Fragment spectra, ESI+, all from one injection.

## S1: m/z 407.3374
85.0982 -> I=152
89.0589 -> I=462
127.1466 -> I=67 [C9H19+]
133.0860 -> I=589
134.0905 -> I=90
151.0964 -> I=104 [C6H15O4+]
152.0997 -> I=71
169.1951 -> I=117 [C12H25+]
177.1124 -> I=320
213.2233 -> I=121
239.1495 -> I=445 [C10H23O6+]
257.2498 -> I=142
363.3107 -> I=67
407.3373 -> I=999 [precursor]
Call: Level 3: C22H46O6 | [M+H]+ | Laureth-5 or isomer | CCCCCCCCCCCCOCCOCCOCCOCCOCCO Chain isomers are possible. Class: Organic oxygen compounds > Organooxygen compounds. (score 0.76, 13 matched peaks). It comes off at 370 s.

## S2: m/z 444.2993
89.0588 -> I=66 [C4H9O2+]
133.0857 -> I=120 [C6H13O3+]
151.0954 -> I=308 [C6H15O4+]
197.2247 -> I=67 [C14H29+]
347.3159 -> I=999 [C20H43O4+]
347.3814 -> I=100
348.3201 -> I=176
364.3441 -> I=126
365.3462 -> I=49
Call: Likely formula C20H42O7S ([M+NH4]+, ion C20H46NO7S+). Class: Organic sulfuric acids and derivatives. Estimated probability 0.94. It comes off at 410 s.
Chance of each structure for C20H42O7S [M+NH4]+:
50% 2-[2-(2-tetradecoxyethoxy)ethoxy]ethyl hydrogen sulfate, CCCCCCCCCCCCCCOCCOCCOCCOS(=O)(=O)O
50% not listed

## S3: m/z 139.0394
88.0544 -> I=49
95.0498 -> I=237 [C6H7O+]
96.0553 -> I=66
115.9985 -> I=16
121.0273 -> I=213 [C7H5O2+]
122.0315 -> I=51
139.0393 -> I=999 [precursor]
Call: The ion is C7H7O3+. May be an in-source fragment. Estimated probability 0.98. It comes off at 262 s.

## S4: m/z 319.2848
85.1004 -> I=241 [C6H13+]
89.0603 -> I=354
113.1302 -> I=163
125.1343 -> I=150
127.1460 -> I=126
151.0964 -> I=999 [C6H15O4+]
169.2039 -> I=153
171.1047 -> I=185
213.2155 -> I=129
257.2498 -> I=204
267.2000 -> I=174
275.2537 -> I=142
308.7381 -> I=185
319.2843 -> I=372 [precursor]
Call: Likely formula C18H38O4 ([M+H]+, ion C18H39O4+). Class: Organooxygen compounds. Estimated probability 0.90. It comes off at 418 s.
Chance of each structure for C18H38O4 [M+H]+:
30% Triethylene Glycol Monododecyl Ether, CCCCCCCCCCCCOCCOCCOCCO
70% not listed

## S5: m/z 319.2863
85.1008 -> I=175 [C6H13+]
89.0600 -> I=632
97.1012 -> I=41 [C7H13+]
99.1167 -> I=61 [C7H15+]
107.0707 -> I=133 [C4H11O3+]
113.1321 -> I=78 [C8H17+]
127.1480 -> I=46 [C9H19+]
133.0864 -> I=465
151.0974 -> I=999 [C6H15O4+]
152.0999 -> I=129
169.1938 -> I=95 [C12H25+]
213.2224 -> I=53 [C14H29O+]
257.2485 -> I=61 [C16H33O2+]
319.2856 -> I=443 [precursor]
Call: The ion is C18H39O4+. Class: Organooxygen compounds. Estimated probability 0.99. It comes off at 416 s.

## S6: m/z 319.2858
85.1011 -> I=78 [C6H13+]
89.0602 -> I=691
99.1164 -> I=59 [C7H15+]
107.0703 -> I=48 [C4H11O3+]
113.1324 -> I=46 [C8H17+]
133.0868 -> I=336
151.0975 -> I=999 [C6H15O4+]
152.1004 -> I=55
169.1962 -> I=44 [C12H25+]
319.2858 -> I=373 [precursor]
Call: The ion is C18H39O4+. Class: Organooxygen compounds. Estimated probability 0.99. It comes off at 415 s.

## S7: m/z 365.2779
123.1188 -> I=77
126.0510 -> I=126 [C4H9NNaO2+]
130.9035 -> I=70
240.2319 -> I=411 [C15H30NO+]
241.2287 -> I=178 [C14H29N2O+]
262.2136 -> I=292 [C15H29NNaO+]
263.2173 -> I=182
289.0506 -> I=62
307.2701 -> I=222 [C17H36N2NaO+]
308.2716 -> I=115
323.1220 -> I=67
353.3058 -> I=62
363.7639 -> I=83
365.2795 -> I=999 [precursor]
Call: [M+Na]+ of C19H38N2O3: Lauramidopropyl betaine, CCCCCCCCCCCC(=O)NCCC[N+](C)(C)CC(=O)[O-], or an isomer much like it. Class: Carboxylic acids and derivatives. Estimated probability 0.99. It comes off at 290 s.
Chance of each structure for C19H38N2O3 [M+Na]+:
99% Lauramidopropyl betaine, CCCCCCCCCCCC(=O)NCCC[N+](C)(C)CC(=O)[O-]
1% not listed

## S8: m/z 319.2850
85.1009 -> I=79 [C6H13+]
89.0598 -> I=622
90.0621 -> I=73
99.1154 -> I=131 [C7H15+]
107.0706 -> I=69 [C4H11O3+]
117.0923 -> I=44 [C6H13O2+]
133.0865 -> I=353
151.0973 -> I=999 [C6H15O4+]
152.1002 -> I=88
169.1937 -> I=75 [C12H25+]
257.2469 -> I=47 [C16H33O2+]
319.2855 -> I=390 [precursor]
Call: The ion is C18H39O4+. Class: Organooxygen compounds. Estimated probability 0.99. It comes off at 354 s.

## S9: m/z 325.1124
81.0330 -> I=157 [C5H5O+]
85.0296 -> I=175 [C4H5O2+]
91.0398 -> I=304 [C3H7O3+]
97.0287 -> I=269 [C5H5O2+]
109.0279 -> I=196 [C6H5O2+]
127.0378 -> I=388 [C6H7O3+]
145.0478 -> I=577
146.0524 -> I=217
163.0588 -> I=999 [C6H11O5+]
164.0664 -> I=203
164.9486 -> I=143
173.0108 -> I=164
307.0184 -> I=203
314.6872 -> I=248
Call: The ion is C12H21O10+. Estimated probability 0.97. It comes off at 224 s.

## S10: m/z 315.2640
88.0726 -> I=115
115.0876 -> I=722 [C5H11N2O+]
116.0696 -> I=559 [C5H10NO2+]
133.0972 -> I=132 [C5H13N2O2+]
149.0562 -> I=91
225.1250 -> I=99
226.2170 -> I=787 [C14H28NO+]
227.2217 -> I=90
270.2409 -> I=217 [C16H32NO2+]
287.2709 -> I=244 [C16H35N2O2+]
287.3260 -> I=113
297.2518 -> I=238 [C17H33N2O2+]
298.2605 -> I=192
315.2635 -> I=999 [precursor]
Call: Ion formula probably C17H35N2O3+. Estimated probability 0.81. It comes off at 316 s.
Chance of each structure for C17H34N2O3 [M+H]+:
19% 2-amino-5-(dodecanoylamino)pentanoic acid, CCCCCCCCCCCC(=O)NCCCC(N)C(=O)O
12% Ornithine-C12:0, CCCCCCCCCCCC(=O)NC(CCCN)C(=O)O
69% not listed

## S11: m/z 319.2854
85.1016 -> I=59 [C6H13+]
89.0601 -> I=435
90.0634 -> I=51
107.0722 -> I=48
113.1317 -> I=47 [C8H17+]
133.0869 -> I=259
151.0967 -> I=999 [C6H15O4+]
152.0994 -> I=67
213.2223 -> I=46 [C14H29O+]
257.2487 -> I=60 [C16H33O2+]
319.2835 -> I=226 [precursor]
Call: The ion is C18H39O4+. Class: Organooxygen compounds. Estimated probability 0.99. It comes off at 357 s.

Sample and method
Species named by the depositors: Homo sapiens
MS platform: maXis
Preparation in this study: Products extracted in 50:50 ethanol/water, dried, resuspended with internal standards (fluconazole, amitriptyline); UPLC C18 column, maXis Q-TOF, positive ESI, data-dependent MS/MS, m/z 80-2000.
Material: personal beauty product
Method: UPLC-Q-TOF maXis positive mode
Title: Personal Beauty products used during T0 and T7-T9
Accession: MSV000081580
